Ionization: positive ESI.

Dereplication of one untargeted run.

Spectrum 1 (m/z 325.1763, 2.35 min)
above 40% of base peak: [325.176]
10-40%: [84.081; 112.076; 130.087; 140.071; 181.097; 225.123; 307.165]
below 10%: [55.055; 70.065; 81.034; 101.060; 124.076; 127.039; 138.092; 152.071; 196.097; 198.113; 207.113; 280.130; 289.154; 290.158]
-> Best ion formula, uncertain: C16H25N2O5+.
Peak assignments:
m/z 55.055 C4H7+
m/z 70.065 C4H8N+
m/z 81.034 C5H5O+
m/z 84.081 C5H10N+
m/z 101.060 C5H9O2+
m/z 112.076 C6H10NO+
m/z 124.076 C7H10NO+
m/z 127.039 C6H7O3+
m/z 130.087 C6H12NO2+
m/z 138.092 C8H12NO+
m/z 140.071 C7H10NO2+
m/z 152.071 C8H10NO2+
m/z 181.097 C9H13N2O2+
m/z 196.097 C10H14NO3+
m/z 198.113 C10H16NO3+
m/z 207.113 C11H15N2O2+
m/z 225.123 C11H17N2O3+
m/z 289.154 C16H21N2O3+ (2 H2O lost)
m/z 307.165 C16H23N2O4+ (H2O lost)
m/z 325.176 C16H25N2O5+ precursor

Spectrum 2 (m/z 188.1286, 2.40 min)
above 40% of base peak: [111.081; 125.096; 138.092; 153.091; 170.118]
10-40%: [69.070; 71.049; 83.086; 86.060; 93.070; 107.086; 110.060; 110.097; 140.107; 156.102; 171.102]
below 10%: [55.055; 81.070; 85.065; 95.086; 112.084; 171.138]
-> Ion formula C9H18NO3+; adduct and structure open.
Peak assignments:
m/z 55.055 C4H7+
m/z 69.070 C5H9+
m/z 71.049 C4H7O+
m/z 81.070 C6H9+
m/z 83.086 C6H11+
m/z 85.065 C5H9O+
m/z 86.060 C4H8NO+
m/z 93.070 C7H9+ (C2H9NO3 lost)
m/z 95.086 C7H11+ (C2H7NO3 lost)
m/z 107.086 C8H11+ (CH7NO3 lost)
m/z 110.060 C6H8NO+ (C3H10O2 lost)
m/z 110.097 C7H12N+ (C2H6O3 lost)
m/z 111.081 C7H11O+ (C2H7NO2 lost)
m/z 125.096 C8H13O+ (CH5NO2 lost)
m/z 138.092 C8H12NO+ (CH6O2 lost)
m/z 140.107 C8H14NO+ (CH4O2 lost)
m/z 153.091 C9H13O2+ (H2O + NH3 lost)
m/z 156.102 C8H14NO2+ (CH4O lost)
m/z 170.118 C9H16NO2+ (H2O lost)
m/z 171.102 C9H15O3+ (NH3 lost)

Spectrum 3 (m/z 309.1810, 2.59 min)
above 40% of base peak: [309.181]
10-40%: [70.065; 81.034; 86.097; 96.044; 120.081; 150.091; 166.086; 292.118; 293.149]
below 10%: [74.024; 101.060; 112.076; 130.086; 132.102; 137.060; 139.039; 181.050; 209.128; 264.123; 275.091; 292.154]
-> C16H25N2O4+; most likely C16H24N2O4 as [M+H]+. No structure assigned.
Structure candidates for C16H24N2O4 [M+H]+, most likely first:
Bestatin, CC(C)CC(NC(=O)C(O)C(N)Cc1ccccc1)C(=O)O: 0.22
something else: 0.78
Peak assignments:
m/z 70.065 C4H8N+
m/z 74.024 C2H4NO2+
m/z 81.034 C5H5O+
m/z 86.097 C5H12N+
m/z 96.044 C5H6NO+
m/z 101.060 C5H9O2+
m/z 112.076 C6H10NO+
m/z 120.081 C8H10N+
m/z 130.086 C6H12NO2+
m/z 132.102 C6H14NO2+
m/z 137.060 C8H9O2+
m/z 139.039 C7H7O3+
m/z 150.091 C9H12NO+
m/z 166.086 C9H12NO2+
m/z 181.050 C9H9O4+
m/z 209.128 C11H17N2O2+
m/z 264.123 C14H18NO4+ (C2H7N lost)
m/z 293.149 C15H21N2O4+ (CH4 lost)
m/z 309.181 C16H25N2O4+ precursor

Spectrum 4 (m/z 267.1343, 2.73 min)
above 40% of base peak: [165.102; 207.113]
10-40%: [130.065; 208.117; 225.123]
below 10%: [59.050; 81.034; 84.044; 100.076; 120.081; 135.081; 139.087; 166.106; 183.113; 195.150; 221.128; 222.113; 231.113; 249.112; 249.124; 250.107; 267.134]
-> C13H19N2O4+; most likely C13H18N2O4 as [M+H]+. No structure assigned.
Peak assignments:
m/z 59.050 C3H7O+
m/z 81.034 C5H5O+
m/z 120.081 C8H10N+
m/z 130.065 C9H8N+
m/z 135.081 C9H11O+
m/z 165.102 C9H13N2O+
m/z 183.113 C9H15N2O2+ (C4H4O2 lost)
m/z 195.150 C11H19N2O+ (C2O3 lost)
m/z 207.113 C11H15N2O2+ (C2H4O2 lost)
m/z 222.113 C12H16NO3+ (CH3NO lost)
m/z 225.123 C11H17N2O3+ (C2H2O lost)
m/z 249.124 C13H17N2O3+ (H2O lost)
m/z 267.134 C13H19N2O4+ precursor

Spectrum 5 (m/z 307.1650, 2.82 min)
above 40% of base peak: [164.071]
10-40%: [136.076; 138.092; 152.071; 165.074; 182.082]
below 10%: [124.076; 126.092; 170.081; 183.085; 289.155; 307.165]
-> Ion formula C16H23N2O4+; adduct and structure open.
Peak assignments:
m/z 126.092 C7H12NO+
m/z 136.076 C8H10NO+
m/z 138.092 C8H12NO+
m/z 152.071 C8H10NO2+
m/z 164.071 C9H10NO2+
m/z 170.081 C8H12NO3+
m/z 182.082 C9H12NO3+
m/z 307.165 C16H23N2O4+ precursor

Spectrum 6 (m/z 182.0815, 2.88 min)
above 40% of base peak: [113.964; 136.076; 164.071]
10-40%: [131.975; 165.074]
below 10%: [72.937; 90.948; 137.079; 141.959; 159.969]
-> C9H12NO3+; most likely C9H11NO3 as [M+H]+. No structure assigned.
Peak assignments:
m/z 136.076 C8H10NO+ (CH2O2 lost)
m/z 164.071 C9H10NO2+ (H2O lost)

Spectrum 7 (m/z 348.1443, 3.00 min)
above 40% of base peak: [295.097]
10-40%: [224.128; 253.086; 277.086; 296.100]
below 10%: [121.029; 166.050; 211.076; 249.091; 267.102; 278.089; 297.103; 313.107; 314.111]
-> C18H22NO6+; most likely C18H18O6 as [M+NH4]+. No structure assigned.
Structure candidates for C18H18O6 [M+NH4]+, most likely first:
O=C(O)CCc1ccc(Oc2cc(CCC(=O)O)ccc2O)cc1: 0.09
O=C(O)CCc1ccc(O)c(-c2cc(CCC(=O)O)ccc2O)c1: 0.08
O=C(O)CC(c1cccc(O)c1)C(CC(=O)O)c1cccc(O)c1 (in silico): 0.03
something else: 0.80
Peak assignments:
m/z 121.029 C7H5O2+
m/z 224.128 C12H18NO3+
m/z 253.086 C16H13O3+ (C2H9NO3 lost)
m/z 267.102 C17H15O3+ (CH7NO3 lost)
m/z 277.086 C18H13O3+ (H9NO3 lost)
m/z 295.097 C18H15O4+ (2 H2O + NH3 lost)
m/z 313.107 C18H17O5+ (H2O + NH3 lost)

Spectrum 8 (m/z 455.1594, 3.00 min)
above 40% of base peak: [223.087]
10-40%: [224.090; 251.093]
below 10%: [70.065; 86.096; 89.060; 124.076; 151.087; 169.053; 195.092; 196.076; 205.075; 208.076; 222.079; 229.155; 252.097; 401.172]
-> C22H24ClN6O3+; most likely C22H23ClN6O3 as [M+H]+. No structure assigned.
Peak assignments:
m/z 70.065 C4H8N+
m/z 196.076 C13H10NO+
m/z 208.076 C14H10NO+
m/z 223.087 C14H11N2O+
m/z 251.093 C14H11N4O+

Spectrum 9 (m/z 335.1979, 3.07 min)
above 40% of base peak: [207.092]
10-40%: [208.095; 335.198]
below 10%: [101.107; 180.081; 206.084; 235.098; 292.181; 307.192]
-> C19H23N6+; most likely C19H22N6 as [M+H]+. No structure assigned. Class: Benzene and substituted derivatives.
Structure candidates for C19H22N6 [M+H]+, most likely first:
CCCCC(N)=NCc1ccc(-c2ccccc2-c2nn[nH]n2)cc1: 0.29
CN1CCN(Cc2ccc(-c3ccccc3-c3nn[nH]n3)cc2)CC1: 0.17
something else: 0.54
Peak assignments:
m/z 101.107 C5H13N2+
m/z 207.092 C14H11N2+
m/z 335.198 C19H23N6+ precursor

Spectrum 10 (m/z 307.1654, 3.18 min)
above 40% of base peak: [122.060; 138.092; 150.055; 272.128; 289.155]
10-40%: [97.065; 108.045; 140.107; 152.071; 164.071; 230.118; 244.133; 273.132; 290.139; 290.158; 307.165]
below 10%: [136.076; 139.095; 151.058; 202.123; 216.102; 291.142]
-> Ion formula C16H23N2O4+; adduct and structure open.
Peak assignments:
m/z 97.065 C6H9O+
m/z 108.045 C6H6NO+
m/z 122.060 C7H8NO+
m/z 136.076 C8H10NO+
m/z 138.092 C8H12NO+
m/z 140.107 C8H14NO+
m/z 150.055 C8H8NO2+
m/z 152.071 C8H10NO2+
m/z 164.071 C9H10NO2+
m/z 202.123 C13H16NO+
m/z 216.102 C13H14NO2+ (C3H9NO2 lost)
m/z 230.118 C14H16NO2+ (C2H7NO2 lost)
m/z 244.133 C15H18NO2+ (CH5NO2 lost)
m/z 272.128 C16H18NO3+ (H2O + NH3 lost)
m/z 289.155 C16H21N2O3+ (H2O lost)
m/z 290.139 C16H20NO4+ (NH3 lost)
m/z 307.165 C16H23N2O4+ precursor

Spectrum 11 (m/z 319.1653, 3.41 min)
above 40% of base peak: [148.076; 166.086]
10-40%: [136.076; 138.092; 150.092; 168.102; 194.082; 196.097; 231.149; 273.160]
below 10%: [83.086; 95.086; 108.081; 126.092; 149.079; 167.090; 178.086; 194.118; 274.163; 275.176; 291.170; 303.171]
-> C17H23N2O4+; most likely C17H22N2O4 as [M+H]+. No structure assigned.
Peak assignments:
m/z 95.086 C7H11+
m/z 108.081 C7H10N+
m/z 126.092 C7H12NO+
m/z 136.076 C8H10NO+
m/z 138.092 C8H12NO+
m/z 148.076 C9H10NO+
m/z 150.092 C9H12NO+
m/z 166.086 C9H12NO2+
m/z 168.102 C9H14NO2+
m/z 178.086 C10H12NO2+
m/z 194.082 C10H12NO3+
m/z 196.097 C10H14NO3+
m/z 231.149 C14H19N2O+ (C3H4O3 lost)
m/z 273.160 C16H21N2O2+ (CH2O2 lost)
m/z 291.170 C16H23N2O3+ (CO lost)

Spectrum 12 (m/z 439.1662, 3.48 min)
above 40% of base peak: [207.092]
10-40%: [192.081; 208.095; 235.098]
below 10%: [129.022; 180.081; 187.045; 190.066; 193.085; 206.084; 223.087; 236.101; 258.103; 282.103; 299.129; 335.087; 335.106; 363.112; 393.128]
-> Ion formula C22H24ClN6O2+; adduct and structure open.
Peak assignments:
m/z 180.081 C13H10N+
m/z 192.081 C14H10N+
m/z 207.092 C14H11N2+
m/z 223.087 C14H11N2O+
m/z 235.098 C14H11N4+
m/z 335.106 C19H16ClN4+

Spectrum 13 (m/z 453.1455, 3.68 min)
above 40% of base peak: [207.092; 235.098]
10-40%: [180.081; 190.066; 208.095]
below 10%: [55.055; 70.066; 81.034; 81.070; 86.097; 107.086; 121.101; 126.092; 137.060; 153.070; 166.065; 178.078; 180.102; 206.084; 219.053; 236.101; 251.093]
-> Ion formula C22H22ClN6O3+; adduct and structure open.
Peak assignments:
m/z 81.034 C5H5O+
m/z 180.081 C13H10N+
m/z 190.066 C14H8N+
m/z 207.092 C14H11N2+
m/z 219.053 C8H12ClN2O3+
m/z 235.098 C14H11N4+

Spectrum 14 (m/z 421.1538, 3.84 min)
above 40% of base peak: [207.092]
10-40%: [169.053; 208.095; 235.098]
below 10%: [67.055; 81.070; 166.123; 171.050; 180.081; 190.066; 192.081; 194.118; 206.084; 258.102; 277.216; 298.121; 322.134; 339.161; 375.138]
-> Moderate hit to Losartan Carboxaldehyde, c1(C=O)c(Cl)nc(CCCC)n1Cc1ccc(-c2ccccc2-c2nn[nH]n2)cc1; C22H21ClN6O as [M+H]+. The formula is firmer than the structure.
Peak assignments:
m/z 169.053 C8H10ClN2+
m/z 180.081 C13H10N+
m/z 190.066 C14H8N+
m/z 192.081 C14H10N+
m/z 207.092 C14H11N2+
m/z 235.098 C14H11N4+
m/z 258.102 C17H12N3+
m/z 339.161 C22H19N4+ (H3ClN2O lost)

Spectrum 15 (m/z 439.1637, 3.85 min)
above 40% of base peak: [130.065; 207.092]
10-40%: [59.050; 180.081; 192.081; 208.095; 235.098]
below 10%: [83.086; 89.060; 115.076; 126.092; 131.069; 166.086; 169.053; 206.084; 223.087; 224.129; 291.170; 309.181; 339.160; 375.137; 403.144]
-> C22H24ClN6O2+; most likely C22H23ClN6O2 as [M+H]+. No structure assigned.
Peak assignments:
m/z 59.050 C3H7O+
m/z 83.086 C6H11+
m/z 115.076 C6H11O2+
m/z 126.092 C7H12NO+
m/z 130.065 C9H8N+
m/z 169.053 C8H10ClN2+
m/z 180.081 C13H10N+
m/z 192.081 C14H10N+
m/z 207.092 C14H11N2+
m/z 223.087 C14H11N2O+
m/z 235.098 C14H11N4+
m/z 339.160 C22H19N4+
m/z 403.144 C22H20ClN6+ (2 H2O lost)

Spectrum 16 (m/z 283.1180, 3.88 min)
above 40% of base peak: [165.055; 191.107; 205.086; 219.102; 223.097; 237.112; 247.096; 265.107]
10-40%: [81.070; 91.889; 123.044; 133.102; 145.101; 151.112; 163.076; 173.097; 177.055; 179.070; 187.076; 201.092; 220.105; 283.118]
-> C14H19O6+; most likely C14H18O6 as [M+H]+. No structure assigned.
Peak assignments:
m/z 81.070 C6H9+
m/z 123.044 C7H7O2+
m/z 133.102 C10H13+
m/z 145.101 C11H13+
m/z 151.112 C10H15O+
m/z 163.076 C10H11O2+
m/z 165.055 C9H9O3+
m/z 173.097 C12H13O+
m/z 177.055 C10H9O3+
m/z 179.070 C10H11O3+
m/z 187.076 C12H11O2+ (C2H8O4 lost)
m/z 191.107 C12H15O2+ (C2H4O4 lost)
m/z 201.092 C13H13O2+ (CH6O4 lost)
m/z 205.086 C12H13O3+ (C2H6O3 lost)
m/z 219.102 C13H15O3+ (CH2O2 + H2O lost)
m/z 223.097 C12H15O4+ (C2H4O2 lost)
m/z 237.112 C13H17O4+ (CH2O2 lost)
m/z 247.096 C14H15O4+ (2 H2O lost)
m/z 265.107 C14H17O5+ (H2O lost)
m/z 283.118 C14H19O6+ precursor

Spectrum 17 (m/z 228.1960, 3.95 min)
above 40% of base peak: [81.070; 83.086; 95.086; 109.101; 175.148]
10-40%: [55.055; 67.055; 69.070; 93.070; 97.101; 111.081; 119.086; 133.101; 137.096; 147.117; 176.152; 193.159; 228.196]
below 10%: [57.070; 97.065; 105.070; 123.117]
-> Ion formula C13H26NO2+; adduct and structure open. Class: Fatty Acyls.
Peak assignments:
m/z 55.055 C4H7+
m/z 57.070 C4H9+
m/z 67.055 C5H7+
m/z 69.070 C5H9+
m/z 81.070 C6H9+
m/z 83.086 C6H11+
m/z 93.070 C7H9+
m/z 95.086 C7H11+
m/z 97.065 C6H9O+
m/z 97.101 C7H13+
m/z 105.070 C8H9+
m/z 109.101 C8H13+
m/z 111.081 C7H11O+
m/z 119.086 C9H11+
m/z 123.117 C9H15+
m/z 133.101 C10H13+ (C3H13NO2 lost)
m/z 147.117 C11H15+ (C2H11NO2 lost)
m/z 175.148 C13H19+ (2 H2O + NH3 lost)
m/z 193.159 C13H21O+ (H2O + NH3 lost)
m/z 228.196 C13H26NO2+ precursor

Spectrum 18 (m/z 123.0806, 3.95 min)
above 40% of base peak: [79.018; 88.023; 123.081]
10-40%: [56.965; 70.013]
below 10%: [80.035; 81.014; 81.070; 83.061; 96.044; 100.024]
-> C8H11O+; most likely C8H10O as [M+H]+. No structure assigned.
Peak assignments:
m/z 79.018 C5H3O+ (C3H8 lost)
m/z 123.081 C8H11O+ precursor

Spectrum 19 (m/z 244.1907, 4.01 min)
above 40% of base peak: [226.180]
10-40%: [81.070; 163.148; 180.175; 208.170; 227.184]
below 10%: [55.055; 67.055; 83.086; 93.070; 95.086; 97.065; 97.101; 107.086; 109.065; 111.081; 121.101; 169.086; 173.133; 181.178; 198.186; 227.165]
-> C13H26NO3+; most likely C13H25NO3 as [M+H]+. No structure assigned. Class: Fatty Acyls.
Structure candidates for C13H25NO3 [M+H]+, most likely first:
13-amino-13-oxotridecanoic acid, NC(=O)CCCCCCCCCCCC(=O)O (in silico): 0.21
something else: 0.79
Peak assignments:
m/z 67.055 C5H7+
m/z 81.070 C6H9+
m/z 83.086 C6H11+
m/z 93.070 C7H9+
m/z 95.086 C7H11+
m/z 97.065 C6H9O+
m/z 97.101 C7H13+
m/z 107.086 C8H11+
m/z 109.065 C7H9O+
m/z 111.081 C7H11O+
m/z 121.101 C9H13+
m/z 163.148 C12H19+ (CH7NO3 lost)
m/z 173.133 C13H17+ (H9NO3 lost)
m/z 180.175 C12H22N+ (CH2O2 + H2O lost)
m/z 198.186 C12H24NO+ (CH2O2 lost)
m/z 208.170 C13H22NO+ (2 H2O lost)
m/z 226.180 C13H24NO2+ (H2O lost)
m/z 227.165 C13H23O3+ (NH3 lost)

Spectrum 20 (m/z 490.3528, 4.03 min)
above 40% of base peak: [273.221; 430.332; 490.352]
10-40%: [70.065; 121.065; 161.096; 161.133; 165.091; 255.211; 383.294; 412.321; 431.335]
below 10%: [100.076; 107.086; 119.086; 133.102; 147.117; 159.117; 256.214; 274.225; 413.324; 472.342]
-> Ion formula C29H48NO5+; adduct and structure open. Class: Steroids and steroid derivatives.
Peak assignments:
m/z 70.065 C4H8N+
m/z 100.076 C5H10NO+
m/z 107.086 C8H11+
m/z 119.086 C9H11+
m/z 121.065 C8H9O+
m/z 133.102 C10H13+
m/z 147.117 C11H15+
m/z 159.117 C12H15+
m/z 161.096 C11H13O+
m/z 161.133 C12H17+
m/z 165.091 C10H13O2+
m/z 255.211 C19H27+
m/z 273.221 C19H29O+
m/z 383.294 C26H39O2+
m/z 412.321 C27H42NO2+ (C2H6O3 lost)
m/z 430.332 C27H44NO3+ (C2H4O2 lost)
m/z 472.342 C29H46NO4+ (H2O lost)
m/z 490.352 C29H48NO5+ precursor

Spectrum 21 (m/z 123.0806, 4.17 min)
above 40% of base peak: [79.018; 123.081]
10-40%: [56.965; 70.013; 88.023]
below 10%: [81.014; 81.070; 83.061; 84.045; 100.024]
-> C8H11O+; most likely C8H10O as [M+H]+. No structure assigned.
Peak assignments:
m/z 79.018 C5H3O+ (C3H8 lost)
m/z 123.081 C8H11O+ precursor

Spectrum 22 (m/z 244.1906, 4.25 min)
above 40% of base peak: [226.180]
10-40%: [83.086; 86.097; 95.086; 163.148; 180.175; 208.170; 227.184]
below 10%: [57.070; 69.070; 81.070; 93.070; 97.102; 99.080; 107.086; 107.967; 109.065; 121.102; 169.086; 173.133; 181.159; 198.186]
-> C13H26NO3+; most likely C13H25NO3 as [M+H]+. No structure assigned.
Structure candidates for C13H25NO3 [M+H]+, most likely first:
13-amino-13-oxotridecanoic acid, NC(=O)CCCCCCCCCCCC(=O)O (in silico): 0.21
something else: 0.79
Peak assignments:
m/z 57.070 C4H9+
m/z 69.070 C5H9+
m/z 81.070 C6H9+
m/z 83.086 C6H11+
m/z 86.097 C5H12N+
m/z 93.070 C7H9+
m/z 95.086 C7H11+
m/z 97.102 C7H13+
m/z 99.080 C6H11O+
m/z 107.086 C8H11+
m/z 109.065 C7H9O+
m/z 121.102 C9H13+
m/z 163.148 C12H19+ (CH7NO3 lost)
m/z 173.133 C13H17+ (H9NO3 lost)
m/z 180.175 C12H22N+ (CH2O2 + H2O lost)
m/z 181.159 C12H21O+ (CH5NO2 lost)
m/z 198.186 C12H24NO+ (CH2O2 lost)
m/z 208.170 C13H22NO+ (2 H2O lost)
m/z 226.180 C13H24NO2+ (H2O lost)

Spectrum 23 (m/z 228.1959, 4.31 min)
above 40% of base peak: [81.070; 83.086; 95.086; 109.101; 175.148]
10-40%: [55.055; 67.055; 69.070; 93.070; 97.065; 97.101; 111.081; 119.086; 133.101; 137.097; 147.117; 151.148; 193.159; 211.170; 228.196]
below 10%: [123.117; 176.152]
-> Ion formula C13H26NO2+; adduct and structure open. Class: Fatty Acyls.
Peak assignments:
m/z 55.055 C4H7+
m/z 67.055 C5H7+
m/z 69.070 C5H9+
m/z 81.070 C6H9+
m/z 83.086 C6H11+
m/z 93.070 C7H9+
m/z 95.086 C7H11+
m/z 97.065 C6H9O+
m/z 97.101 C7H13+
m/z 109.101 C8H13+
m/z 111.081 C7H11O+
m/z 119.086 C9H11+
m/z 123.117 C9H15+
m/z 133.101 C10H13+ (C3H13NO2 lost)
m/z 147.117 C11H15+ (C2H11NO2 lost)
m/z 151.148 C11H19+ (C2H7NO2 lost)
m/z 175.148 C13H19+ (2 H2O + NH3 lost)
m/z 193.159 C13H21O+ (H2O + NH3 lost)
m/z 211.170 C13H23O2+ (NH3 lost)
m/z 228.196 C13H26NO2+ precursor

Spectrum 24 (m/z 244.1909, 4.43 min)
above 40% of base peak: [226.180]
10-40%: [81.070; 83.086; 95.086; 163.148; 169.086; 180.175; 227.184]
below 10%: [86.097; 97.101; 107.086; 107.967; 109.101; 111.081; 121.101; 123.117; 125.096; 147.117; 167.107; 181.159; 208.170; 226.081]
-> C13H26NO3+; most likely C13H25NO3 as [M+H]+. No structure assigned. Class: Fatty Acyls.
Structure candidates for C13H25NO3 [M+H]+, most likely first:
13-amino-13-oxotridecanoic acid, NC(=O)CCCCCCCCCCCC(=O)O (in silico): 0.21
something else: 0.79
Peak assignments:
m/z 81.070 C6H9+
m/z 83.086 C6H11+
m/z 86.097 C5H12N+
m/z 95.086 C7H11+
m/z 97.101 C7H13+
m/z 107.086 C8H11+
m/z 109.101 C8H13+
m/z 111.081 C7H11O+
m/z 121.101 C9H13+
m/z 123.117 C9H15+
m/z 125.096 C8H13O+
m/z 147.117 C11H15+ (C2H11NO3 lost)
m/z 163.148 C12H19+ (CH7NO3 lost)
m/z 167.107 C10H15O2+ (C3H11NO lost)
m/z 180.175 C12H22N+ (CH2O2 + H2O lost)
m/z 181.159 C12H21O+ (CH5NO2 lost)
m/z 208.170 C13H22NO+ (2 H2O lost)
m/z 226.180 C13H24NO2+ (H2O lost)

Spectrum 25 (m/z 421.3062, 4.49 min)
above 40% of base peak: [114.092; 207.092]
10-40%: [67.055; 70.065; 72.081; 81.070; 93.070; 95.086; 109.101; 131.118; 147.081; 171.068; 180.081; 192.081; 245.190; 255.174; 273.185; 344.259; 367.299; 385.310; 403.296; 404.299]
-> C24H41N2O4+; most likely C24H40N2O4 as [M+H]+. No structure assigned.
Peak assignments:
m/z 67.055 C5H7+
m/z 70.065 C4H8N+
m/z 72.081 C4H10N+
m/z 81.070 C6H9+
m/z 93.070 C7H9+
m/z 95.086 C7H11+
m/z 109.101 C8H13+
m/z 114.092 C6H12NO+
m/z 131.118 C6H15N2O+
m/z 147.081 C10H11O+
m/z 171.068 C11H9NO+•
m/z 180.081 C13H10N+
m/z 192.081 C14H10N+
m/z 207.092 C14H11N2+
m/z 245.190 C17H25O+
m/z 273.185 C18H25O2+
m/z 344.259 C22H34NO2+ (C2H7NO2 lost)
m/z 403.296 C24H39N2O3+ (H2O lost)
